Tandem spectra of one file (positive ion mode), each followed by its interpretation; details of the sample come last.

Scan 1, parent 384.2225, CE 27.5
strong (>30%): 69.0705 [C5H9+] 109.1014 [C8H13+] 187.1325 [C10H19O3+]
medium (5-30%): 67.0549 [C5H7+] 71.0497 [C4H7O+] 81.0704 [C6H9+] 95.0858 [C7H11+] 107.0858 [C8H11+] 113.0600 [C6H9O2+] 123.1168 [C9H15+] 127.1117 [C8H15O+] 151.1116 [C10H15O+] 169.1220 [C10H17O2+] 187.0966 [C9H15O4+]
weak (<5%): 141.0908
ID: Ion C16H34NO9+, likely [M+NH4]+ of C16H30O9; structure open. Class: Fatty Acyls.

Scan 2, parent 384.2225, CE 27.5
strong (>30%): 69.0706 [C5H9+] 109.1014 [C8H13+] 187.1327 [C10H19O3+]
medium (5-30%): 67.0550 [C5H7+] 71.0498 [C4H7O+] 81.0704 [C6H9+] 95.0859 [C7H11+] 107.0859 [C8H11+] 113.0601 [C6H9O2+] 123.1168 [C9H15+] 127.1117 [C8H15O+] 147.0440 [C9H7O2+] 151.1116 [C10H15O+] 169.1222 [C10H17O2+] 187.0966 [C9H15O4+]
weak (<5%): 85.0290 [C4H5O2+] 119.0493 133.1012 141.0907
ID: Ion C16H34NO9+, likely [M+NH4]+ of C16H30O9; structure open. Class: Fatty Acyls.

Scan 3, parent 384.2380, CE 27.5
strong (>30%): 67.0550 [C5H7+] 69.0705 [C5H9+] 79.0547 [C6H7+] 81.0705 [C6H9+] 91.0547 [C7H7+] 93.0704 [C7H9+] 95.0860 [C7H11+] 105.0702 [C8H9+] 107.0859 [C8H11+] 109.1016 [C8H13+] 119.0857 [C9H11+] 121.1015 [C9H13+] 133.1012 [C10H13+] 135.1168 [C10H15+] 145.1013 [C11H13+] 159.1167 [C12H15+] 219.1745 [C15H23O+] 237.1846 [C15H25O2+]
medium (5-30%): 55.0551 [C4H7+] 71.0498 [C4H7O+] 83.0861 [C6H11+] 95.0496 [C6H7O+] 97.0651 [C6H9O+] 109.0651 [C7H9O+] 117.0702 [C9H9+] 121.0650 [C8H9O+] 123.1170 [C9H15+] 131.0489 [C9H7O+] 131.0856 [C10H11+] 135.0806 [C9H11O+] 147.1170 [C11H15+] 149.0961 [C10H13O+] 163.1117 [C11H15O+] 175.1479 [C13H19+] 191.1788 [C14H23+] 201.1634 [C15H21+]
ID: Ion C20H34NO6+, likely [M+NH4]+ of C20H30O6; structure open.

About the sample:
Organism listed for the study: Illicium henryi
Acquired on: Q Exactive
Project: Reference metabolome of Illicium henryi, several tissues, redundant spectra removed
